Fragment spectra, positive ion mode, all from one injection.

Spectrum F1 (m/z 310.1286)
(69.0343, 39); (74.0972, 151) C4H12N+; (124.0761, 33); (138.0915, 999) C8H12NO+; (147.0802, 31); (149.0964, 38); (155.0344, 121) C7H7O4+; (159.0807, 37); (161.0957, 35); (162.0916, 46) C10H12NO+; (176.1067, 41) C11H14NO+; (190.0869, 49) C11H12NO2+; (204.1023, 67) C12H14NO2+; (218.0821, 43) C12H12NO3+ (C3H8O3 lost); (218.1202, 54); (232.0969, 112) C13H14NO3+ (C2H6O3 lost); (246.1141, 68) C14H16NO3+ (CH2O2 + H2O lost); (250.0780, 33); (250.1081, 69) C13H16NO4+ (C2H4O2 lost); (264.0932, 40); (264.1244, 93) C14H18NO4+ (CH2O2 lost); (264.1954, 38); (274.1096, 48); (278.1026, 81) C14H16NO5+ (CH4O lost); (292.0854, 38); (292.1188, 176) C15H18NO5+ (H2O lost); (292.1537, 36); (310.1296, 188) C15H20NO6+ precursor
Result: The ion is C15H20NO6+. (p = 0.99). Retention 3.4 min.

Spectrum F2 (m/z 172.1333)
(55.0549, 47) C4H7+; (59.0499, 49) C3H7O+; (67.0549, 646) C5H7+; (71.0498, 37); (81.0706, 67) C6H9+ (C3H9NO2 lost); (83.0861, 70) C6H11+ (C3H7NO2 lost); (85.0654, 32); (89.0714, 32); (89.9405, 56); (95.0860, 76) C7H11+ (C2H7NO2 lost); (107.9508, 48); (109.1016, 999) C8H13+ (CH5NO2 lost); (111.0809, 35); (119.0857, 58) C9H11+ (2 H2O + NH3 lost); (125.9614, 48); (130.9666, 51); (131.9301, 33); (137.0963, 41) C9H13O+ (H2O + NH3 lost); (148.9772, 186); (149.9405, 68); (155.1069, 74) C9H15O2+ (NH3 lost)
Result: Likely formula C9H14O2 ([M+NH4]+, ion C9H18NO2+). (p = 0.93). Retention 3.5 min.

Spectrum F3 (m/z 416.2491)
(57.0706, 83) C4H9+; (59.0498, 152) C3H7O+; (74.0971, 999); (89.0603, 192) C4H9O2+; (117.0550, 494) C5H9O3+; (133.0863, 87) C6H13O3+; (275.1272, 32); (321.0972, 32); (335.1121, 43)
Result: The ion is C17H38NO10+. Class: Carboxylic acids and derivatives. (p = 0.93). Retention 3.6 min.

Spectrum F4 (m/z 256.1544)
(73.0656, 65) C4H9O+; (83.0860, 94) C6H11+; (84.0450, 315) C4H6NO+; (85.1018, 39); (101.0602, 164) C5H9O2+; (116.0711, 294) C5H10NO2+; (156.1023, 87) C8H14NO2+; (196.0985, 31); (196.1335, 999) C11H18NO2+ (C2H4O2 lost); (217.9016, 48); (256.1536, 117) C13H22NO4+ precursor
Result: The ion is C13H22NO4+. Class: Carboxylic acids and derivatives. (p = 0.93). Retention 3.6 min.

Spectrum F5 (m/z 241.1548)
(58.0659, 508) C3H8N+; (68.0503, 38); (71.0498, 98) C4H7O+; (86.0606, 153) C4H8NO+; (89.0603, 85); (93.0703, 35); (107.0861, 44) C8H11+; (125.1075, 231) C7H13N2+; (135.0809, 49) C9H11O+; (139.0754, 57) C8H11O2+; (143.1184, 34); (153.1024, 999) C8H13N2O+ (C4H8O2 lost); (157.1010, 35); (163.0758, 50) C10H11O2+ (C2H10N2O lost); (167.0853, 33); (171.1130, 658) C8H15N2O2+ (C4H6O lost); (181.0860, 87) C10H13O3+ (C2H8N2 lost); (185.0962, 32); (195.1170, 56); (205.1701, 32); (213.0911, 47); (213.1281, 37); (218.2492, 64); (241.1549, 442) C12H21N2O3+ precursor
Result: The ion is C12H21N2O3+. (p = 0.96). Retention 3.7 min.

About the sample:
Source given for the study: environmental samples
Mass spectrometer: Q Exactive HF
Study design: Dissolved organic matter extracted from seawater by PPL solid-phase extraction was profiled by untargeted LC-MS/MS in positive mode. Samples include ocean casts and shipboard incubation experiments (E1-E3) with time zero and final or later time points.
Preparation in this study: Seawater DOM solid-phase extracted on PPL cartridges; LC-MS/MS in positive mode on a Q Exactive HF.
Setting: ocean cast 43
Extract: PPL solid-phase extraction
Material: seawater dissolved organic matter
Method: LC-MS/MS positive mode, Q Exactive HF
Study: LC-MS/MS based non-targeted metabolomics from PPL solid-phase-extracted DOM from EXPORTS
Repository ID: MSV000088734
